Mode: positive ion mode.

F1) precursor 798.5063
86.0966 9
87.0442 26 C4H7O2+
89.0599 100 C4H9O2+
103.0755 89 C5H11O2+
117.0910 9 C6H13O2+
120.0809 4
131.0704 5 C6H11O3+
133.0861 57 C6H13O3+
147.1017 25 C7H15O3+
177.1126 13 C8H17O4+
Annotation: Ion C35H76NO18+, likely [M+NH4]+ of C35H72O18; structure open. Observed at 5.7 min.
Structure candidates for C35H72O18 [M+NH4]+, most likely first: COCCOCCOCCOCCOCCOCCOCCOCCOCCOCCOCCOCCOCCOCCOCCOCCOCCO (0.45); COCCOCCOCCOCCOCC(COCCOCCOCCOCCOC)(COCCOCCOCCOCCOC)COCC(O)CO (0.04); none of these (0.51)

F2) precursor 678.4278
86.0966 12
87.0442 41 C4H7O2+
89.0599 100 C4H9O2+
99.0442 10 C5H7O2+
103.0392 3
113.0597 4
117.0910 3
120.0810 6
127.0756 4
131.0705 7 C6H11O3+
133.0860 47 C6H13O3+
175.0971 3
177.1122 8 C8H17O4+
678.4301 7 C30H64NO15+ (precursor)
Annotation: Ion C30H64NO15+, likely [M+NH4]+ of C30H60O15; structure open. Observed at 5.7 min.

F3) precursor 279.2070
145.1012 3
219.1859 3
233.2014 86 C15H25N2+ (CH2O2 lost)
261.1496 4
261.1964 86 C16H25N2O+ (H2O lost)
262.1438 3
279.2069 100 C16H27N2O2+ (precursor)
Annotation: Ion C16H27N2O2+, likely [M+H]+ of C16H26N2O2; structure open. Observed at 5.8 min.

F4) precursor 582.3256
87.0442 10 C4H7O2+
89.0598 100 C4H9O2+
107.0259 83 C4H8ClO+
117.0911 4 C6H13O2+
131.0704 3
133.0860 64 C6H13O3+
151.0522 59 C6H12ClO2+
177.1123 14 C8H17O4+
195.0784 29 C8H16ClO3+
239.1051 4
565.2996 5 C24H50ClO12+ (NH3 lost)
Annotation: Ion C24H53ClNO12+, likely [M+NH4]+ of C24H49ClO12; structure open. Observed at 5.8 min.
Structure candidates for C24H49ClO12 [M+NH4]+, most likely first: OCCOCCOCCOCCOCCOCCOCCOCCOCCOCCOCCOCCCl (0.47); none of these (0.53)

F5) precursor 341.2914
83.0493 18 C5H7O+
100.0757 5 C5H10NO+
154.1590 23 C10H20N+
155.1430 3 C10H19O+
172.1696 6 C10H22NO+
196.1809 5 C11H22N3+
197.1649 9 C11H21N2O+
214.1914 12 C11H24N3O+
236.2009 4 C15H26NO+
253.2275 5 C15H29N2O+ (C3H8N2O lost)
254.2115 29 C15H28NO2+ (C3H9N3 lost)
279.2068 19
296.2333 4 C16H30N3O2+ (C2H7N lost)
341.2913 100 C18H37N4O2+ (precursor)
Annotation: Ion C18H37N4O2+, likely [M+H]+ of C18H36N4O2; structure open. Observed at 5.9 min.

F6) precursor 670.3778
86.0966 5
87.0442 15 C4H7O2+
89.0598 100 C4H9O2+
107.0259 81 C4H8ClO+
117.0911 6 C6H13O2+
131.0704 4
133.0860 60 C6H13O3+
151.0522 53 C6H12ClO2+
177.1123 13 C8H17O4+
195.0785 26 C8H16ClO3+
239.1049 3
Annotation: Ion C28H61ClNO14+, likely [M+NH4]+ of C28H57ClO14; structure open. Class: Organooxygen compounds. Observed at 6.1 min.
Structure candidates for C28H57ClO14 [M+NH4]+, most likely first: OCCOCCOCCOCCOCCOCCOCCOCCOCCOCCOCCOCCOCCOCCCl (0.47); none of these (0.53)

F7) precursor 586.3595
86.0966 6 C5H12N+
89.0598 4 C4H9O2+
99.0442 4
104.1071 100 C5H14NO+
132.1020 23 C6H14NO2+
133.0861 3
568.3499 4
586.3594 65 C30H52NO10+ (precursor)
Annotation: Best formula C30H51NO10 as [M+H]+; not identified further. Observed at 6.4 min.

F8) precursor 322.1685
95.0856 5 C7H11+
99.0805 25 C6H11O+
126.0220 25 C2H8NO3S+
137.1325 6 C10H17+
169.1588 87 C11H21O+
197.1536 100 C12H21O2+
322.1680 6 C14H28NO5S+ (precursor)
Annotation: Composition C14H28NO5S+; not identified further. Observed at 6.5 min.

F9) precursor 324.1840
81.0701 6 C6H9+
83.0857 19 C6H11+
93.0699 5 C7H9+
95.0856 6 C7H11+
97.1013 15 C7H13+
107.0856 10 C8H11+
111.0805 4
121.1012 6 C9H13+
126.0220 100 C2H8NO3S+
163.1482 11 C12H19+
181.1588 28 C12H21O+
289.1437 7
306.1736 72 C14H28NO4S+ (H2O lost)
307.1541 7
Annotation: Ion C14H30NO5S+, likely [M+H]+ of C14H29NO5S; structure open. Observed at 6.6 min.

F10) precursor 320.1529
79.0544 9 C6H7+
81.0701 11 C6H9+
93.0699 25 C7H9+
95.0856 9 C7H11+
107.0856 14 C8H11+
108.0114 7 C2H6NO2S+
109.1012 4 C8H13+
126.0220 100 C2H8NO3S+
133.1012 5 C10H13+
135.1168 36 C10H15+
149.1326 13 C11H17+
153.1275 8 C10H17O+
159.1169 7 C12H15+
177.1274 17 C12H17O+
Annotation: Composition C14H26NO5S+; not identified further. Observed at 6.6 min.

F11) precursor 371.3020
81.0701 7 C6H9+
95.0856 8 C7H11+
154.1592 31 C10H20N+
155.1432 5 C10H19O+
179.1545 10 C11H19N2+
196.1812 6 C11H22N3+
224.2009 25 C14H26NO+
266.2230 33 C15H28N3O+
284.2222 16 C16H30NO3+ (C3H9N3 lost)
311.2809 26 C17H35N4O+ (C2H4O2 lost)
326.2440 6 C17H32N3O3+ (C2H7N lost)
335.1859 4
354.2754 9 C19H36N3O3+ (NH3 lost)
371.3021 100 C19H39N4O3+ (precursor)
Annotation: Composition C19H39N4O3+; not identified further. Observed at 6.7 min.

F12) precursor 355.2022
93.0700 22 C7H9+
95.0856 8 C7H11+
107.0856 10 C8H11+
133.1012 10 C10H13+
135.1168 6 C10H15+
144.0809 6 C10H10N+
168.0809 17 C12H10N+
188.0706 8 C11H10NO2+
208.1124 8 C15H14N+
282.1852 6 C19H24NO+ (C2H3NO2 lost)
294.1855 6 C20H24NO+ (CH3NO2 lost)
320.1624 14
338.1750 100 C21H24NO3+ (NH3 lost)
355.2019 16 C21H27N2O3+ (precursor)
Annotation: Formula only (level 4): ion C21H27N2O3+; adduct uncertain. Observed at 6.7 min.

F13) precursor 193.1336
91.0543 3
100.0757 100 C5H10NO+ (C6H7N lost)
105.0700 6 C8H9+ (C3H8N2O lost)
119.0856 5 C9H11+ (C2H6N2O lost)
120.0445 6 C7H6NO+ (C4H11N lost)
133.1012 11 C10H13+ (CH4N2O lost)
147.1169 5
175.1117 4
193.1340 68 C11H17N2O+ (precursor)
Annotation: Ion C11H17N2O+, likely [M+H]+ of C11H16N2O; structure open. Observed at 6.8 min.

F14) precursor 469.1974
89.0598 3
99.0441 4 C5H7O2+
268.0974 6 C16H14NO3+
270.0764 27 C15H12NO4+
272.1280 3
284.0921 52 C16H14NO4+
296.0921 9 C17H14NO4+
300.1234 10 C17H18NO4+
312.0870 28 C17H14NO5+
326.1027 100 C18H16NO5+
344.1133 75 C18H18NO6+
419.1604 4 C24H23N2O5+ (CH6O2 lost)
437.1706 3
Annotation: Composition C25H29N2O7+; not identified further. Observed at 7.0 min.

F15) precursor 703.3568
86.0966 63 C5H12N+
120.0809 100 C8H10N+
130.0653 20 C9H8N+
159.0803 39 C11H11O+
159.0920 80 C10H11N2+
172.0718 24 C6H10N3O3+
188.0707 19 C11H10NO2+
223.0868 33 C14H11N2O+
256.1080 32 C14H14N3O2+
284.1035 39 C15H14N3O3+
289.1913 23 C17H25N2O2+
290.1505 23 C15H20N3O3+
686.3293 25 C36H44N7O7+ (NH3 lost)
703.3561 33 C36H47N8O7+ (precursor)
Annotation: Ion C36H47N8O7+, likely [M+H]+ of C36H46N8O7; structure open. Observed at 7.3 min.

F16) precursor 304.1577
81.0701 4 C6H9+
95.0856 6 C7H11+
126.0220 15 C2H8NO3S+
137.1325 6 C10H17+
152.0377 6 C4H10NO3S+
162.0912 3
179.1432 6 C12H19O+
206.0483 8 C7H12NO4S+ (C7H14 lost)
208.1003 9 C8H18NO3S+ (C6H8O lost)
222.1854 11 C14H24NO+ (H2O3S lost)
236.1317 43 C10H22NO3S+ (C4H4O lost)
262.1139 3
262.1473 65 C12H24NO3S+ (C2H2O lost)
304.1580 100 C14H26NO4S+ (precursor)
Annotation: Best ion formula, uncertain: C14H26NO4S+. Observed at 7.3 min.

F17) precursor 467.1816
87.0442 3
122.0965 4 C8H12N+
150.0914 100 C9H12NO+
155.0703 4
214.0863 7 C13H12NO2+
256.0969 12 C15H14NO3+
258.1126 3
274.1075 17 C15H16NO4+
330.0974 3
377.1862 5 C23H25N2O3+ (C2H2O4 lost)
405.1810 8 C24H25N2O4+ (CH2O3 lost)
423.1915 5 C24H27N2O5+ (CO2 lost)
Annotation: Best ion formula, uncertain: C25H27N2O7+. Observed at 7.4 min.

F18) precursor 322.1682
81.0701 26 C6H9+
95.0856 32 C7H11+
109.1013 5 C8H13+
119.0856 6 C9H11+
126.0220 100 C2H8NO3S+
137.1326 16 C10H17+
155.1431 9 C10H19O+
161.1327 8 C12H17+
179.1432 6 C12H19O+
287.1639 6
304.1582 7 C14H26NO4S+ (H2O lost)
305.1382 12
305.1747 8
322.1682 6 C14H28NO5S+ (precursor)
Annotation: Ion C14H28NO5S+, likely [M+H]+ of C14H27NO5S; structure open. Observed at 7.4 min.
Structure candidates for C14H27NO5S [M+H]+, most likely first: CC(=O)CCCCCCCCCC(=O)NCCS(=O)(=O)O (in silico) (0.17); none of these (0.83)

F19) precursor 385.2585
81.0337 34 C5H5O+
81.0701 35 C6H9+
83.0857 49 C6H11+
91.0543 34 C7H7+
93.0700 59 C7H9+
95.0492 63 C6H7O+
95.0856 34 C7H11+
105.0699 31 C8H9+
107.0492 55 C7H7O+
107.0856 41 C8H11+
111.0805 30 C7H11O+
131.0857 31 C10H11+
149.0962 100 C10H13O+
163.1118 77 C11H15O+
Annotation: Ion C21H37O6+, likely [M+H]+ of C21H36O6; structure open. Observed at 7.5 min.

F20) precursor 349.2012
81.0701 41 C6H9+
93.0700 36 C7H9+
95.0856 35 C7H11+
107.0856 43 C8H11+
109.1013 36 C8H13+
119.0857 37 C9H11+
121.0650 32 C8H9O+
123.0806 32 C8H11O+
135.0806 32 C9H11O+
151.0755 70 C9H11O2+
215.1071 100 C14H15O2+
313.1801 38
331.1908 60
349.2010 93 C20H29O5+ (precursor)
Annotation: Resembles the [M+H]+ spectrum of 4-Androsten-11beta-ol-3,17-dione (CC12CC(O)C3C(CCC4=CC(=O)CCC43C)C1CCC2=O, m/z 303.1955); the precursor differs by +CH2O2. (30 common, 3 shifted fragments) Likely C20H28O5, observed as [M+H]+. The scaffold is a hypothesis. Observed at 7.6 min.

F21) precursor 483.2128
89.0598 4
270.0763 18 C15H12NO4+
284.0919 85 C16H14NO4+
296.0919 6 C17H14NO4+
298.1075 4 C17H16NO4+
326.1026 100 C18H16NO5+
358.1288 87 C19H20NO6+
419.1599 3
451.1867 3
Annotation: Composition C26H31N2O7+; not identified further. Observed at 7.8 min.

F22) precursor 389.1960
81.0701 7 C6H9+
85.0286 14 C4H5O2+
93.0700 7 C7H9+
95.0492 7 C6H7O+
107.0856 7 C8H11+
131.0492 49 C9H7O+
145.0649 8 C10H9O+
173.0599 13 C11H9O2+
191.0703 100 C11H11O3+
325.1796 7 C21H25O3+ (CH2O2 + H2O lost)
329.1755 7 C20H25O4+ (C2H4O2 lost)
353.1746 7 C22H25O4+ (2 H2O lost)
371.1844 14
389.1948 44 C22H29O6+ (precursor)
Annotation: Composition C22H29O6+; not identified further. Observed at 7.8 min.

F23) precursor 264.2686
81.0700 2 C6H9+
95.0856 2 C7H11+
107.0855 1 C8H11+
109.1012 1 C8H13+
123.1169 1 C9H15+
137.1324 1 C10H17+
218.1638 1
219.1737 1
246.1575 1
247.0870 1
264.2686 100 C18H34N+ (precursor)
Annotation: Composition C18H34N+; not identified further. Observed at 8.0 min.

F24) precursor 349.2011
81.0701 47 C6H9+
93.0700 37 C7H9+
95.0856 41 C7H11+
105.0700 40 C8H9+
107.0856 43 C8H11+
109.0649 38 C7H9O+
119.0856 37 C9H11+
133.1012 35 C10H13+
135.0805 36 C9H11O+
145.1013 44 C11H13+
151.0756 43 C9H11O2+
313.1797 40
331.1905 71
349.2008 100 C20H29O5+ (precursor)
Annotation: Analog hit: 4-Androsten-11beta-ol-3,17-dione | CC12CC(O)C3C(CCC4=CC(=O)CCC43C)C1CCC2=O | [M+H]+ | delta +46.0055 | +CH2O2. 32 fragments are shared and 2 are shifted. Ion C20H29O5+, neutral C20H28O5. The link is tentative. Observed at 8.0 min.

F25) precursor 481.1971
108.0808 4
122.0965 4 C8H12N+
150.0914 100 C9H12NO+
270.0762 6 C15H12NO4+
272.0920 5 C15H14NO4+
284.0918 9 C16H14NO4+
326.1025 7 C18H16NO5+
332.1129 3
344.1129 11 C18H18NO6+
407.1976 5 C24H27N2O4+ (C2H2O3 lost)
421.1758 5 C24H25N2O5+ (C2H4O2 lost)
431.1601 6 C25H23N2O5+ (CH6O2 lost)
435.1916 15 C25H27N2O5+ (CH2O2 lost)
463.1865 6 C26H27N2O6+ (H2O lost)
Annotation: Ion C26H29N2O7+, likely [M+H]+ of C26H28N2O7; structure open. Observed at 8.3 min.

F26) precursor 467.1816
89.0598 15
99.0441 29 C5H7O2+
145.1013 27 C11H13+
347.1395 29 C21H19N2O3+
349.1545 21 C21H21N2O3+
375.1344 37 C22H19N2O4+ (C3H8O3 lost)
379.1650 27 C22H23N2O4+ (C3H4O3 lost)
391.1658 37 C23H23N2O4+ (C2H4O3 lost)
407.1603 100 C23H23N2O5+ (C2H4O2 lost)
417.1449 47 C24H21N2O5+ (CH6O2 lost)
421.1758 75 C24H25N2O5+ (CH2O2 lost)
435.1550 35 C24H23N2O6+ (CH4O lost)
449.1707 33 C25H25N2O6+ (H2O lost)
467.1784 43 C25H27N2O7+ (precursor)
Annotation: Ion C25H27N2O7+, likely [M+H]+ of C25H26N2O7; structure open. Observed at 8.4 min.

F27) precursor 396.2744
79.0544 48 C6H7+
81.0700 51 C6H9+
91.0542 75 C7H7+
93.0699 52 C7H9+
105.0699 49 C8H9+
117.0699 82 C9H9+
119.0855 48 C9H11+
129.0698 46 C10H9+
131.0856 76 C10H11+
141.0698 56 C11H9+
143.0856 67 C11H11+
145.1012 89 C11H13+
169.1012 100 C13H13+
187.1118 50 C13H15O+
Annotation: Composition C22H38NO5+; not identified further. Observed at 8.5 min.

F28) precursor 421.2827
80.0497 8 C5H6N+
81.0701 5 C6H9+
91.0543 5 C7H7+
93.0700 6 C7H9+
94.0652 36 C6H8N+
95.0856 5 C7H11+
96.0808 4 C6H10N+
105.0700 5 C8H9+
119.0856 7 C9H11+
133.1012 6 C10H13+
142.0265 10 C2H9NO4P+
245.2266 6 C18H29+
262.2531 100 C18H32N+
280.2636 10 C18H34NO+
Annotation: Ion C20H42N2O5P+, likely [M+H]+ of C20H41N2O5P; structure open. Observed at 8.6 min.
Structure candidates for C20H41N2O5P [M+H]+, most likely first: CCCCCCCCCC=CCCC=CC(O)C(N)COP(=O)(O)OCCN (in silico) (0.16); none of these (0.84)

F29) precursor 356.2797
85.0285 100 C4H5O2+
87.0442 6 C4H7O2+
195.1744 41 C13H23O+
213.1850 31 C13H25O2+
233.1537 4
251.1642 4
297.2063 45 C17H29O4+ (C3H9N lost)
356.2837 63 C20H38NO4+ (precursor)
Annotation: [M+H]+ of CAR 13:1, C20H37NO4 (rule-based lipid annotation). Observed at 9.3 min.

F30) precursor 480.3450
86.0965 11 C5H12N+
104.1070 100 C5H14NO+
124.9999 6 C2H6O4P+
184.0734 13 C5H15NO4P+
480.3437 14 C24H51NO6P+ (precursor)
Annotation: Composition C24H51NO6P+; not identified further. Observed at 10.1 min.

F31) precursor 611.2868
307.2091 2
407.2236 2 C27H27N4+
421.2389 7 C28H29N4+
451.2132 4 C28H27N4O2+
465.2292 11 C29H29N4O2+
466.2363 2
479.2452 4 C30H31N4O2+
494.2684 5 C33H36NO3+
537.2496 5 C32H33N4O4+ (C3H6O2 lost)
538.2582 16 C34H36NO5+ (CH3N3O lost)
551.2668 3
565.2819 7 C34H37N4O4+ (CH2O2 lost)
567.2975 26 C34H39N4O4+ (CO2 lost)
611.2874 100 C35H39N4O6+ (precursor)
Annotation: Ion C35H39N4O6+, likely [M+H]+ of C35H38N4O6; structure open. Observed at 10.5 min.
Structure candidates for C35H38N4O6 [M+H]+, most likely first: CCC1=C(C)C2=NC1=CC1=NC(=C(CC(=O)OC)C3=NC(=CC4=NC(=C2)C(CC)=C4C)C(C)C3CCC(=O)O)C(C(=O)O)=C1C (in silico) (0.06); CCC1c2cc3[nH]c4c(c3C)C(=O)C(C(=O)O)c4c3nc(cc4[nH]c(cc(n2)C1C)c(C(C)=O)c4C)C(C)C3CCC(=O)OC (0.06); none of these (0.88)

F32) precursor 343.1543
79.0545 25 C6H7+
81.0701 14 C6H9+
91.0543 30 C7H7+
93.0700 30 C7H9+
95.0856 15 C7H11+
105.0336 74 C7H5O+
105.0699 19 C8H9+
117.0699 16 C9H9+
119.0856 20 C9H11+
129.0699 11 C10H9+
131.0856 12 C10H11+
135.0805 12 C9H11O+
147.1169 12 C11H15+
163.0755 100 C10H11O2+
Annotation: Composition C20H23O5+; not identified further. Observed at 10.6 min.

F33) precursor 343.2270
79.0545 49 C6H7+
81.0701 45 C6H9+
91.0543 70 C7H7+
93.0700 62 C7H9+
95.0856 43 C7H11+
105.0336 72 C7H5O+
105.0700 40 C8H9+
107.0856 31 C8H11+
117.0699 44 C9H9+
119.0856 46 C9H11+
135.0805 34 C9H11O+
147.1169 29 C11H15+
163.0755 100 C10H11O2+
298.2753 54
Annotation: Composition C22H31O3+; not identified further. Observed at 10.6 min.
Structure candidates for C22H32O4 [M+H-H2O]+, most likely first: Iloprost, CC#CCC(C)C(O)C=CC1C(O)CC2CC(=CCCCC(=O)O)CC21 (0.08); none of these (0.92)

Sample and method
Source given for the study: environmental samples
Instrument: Q Exactive
Study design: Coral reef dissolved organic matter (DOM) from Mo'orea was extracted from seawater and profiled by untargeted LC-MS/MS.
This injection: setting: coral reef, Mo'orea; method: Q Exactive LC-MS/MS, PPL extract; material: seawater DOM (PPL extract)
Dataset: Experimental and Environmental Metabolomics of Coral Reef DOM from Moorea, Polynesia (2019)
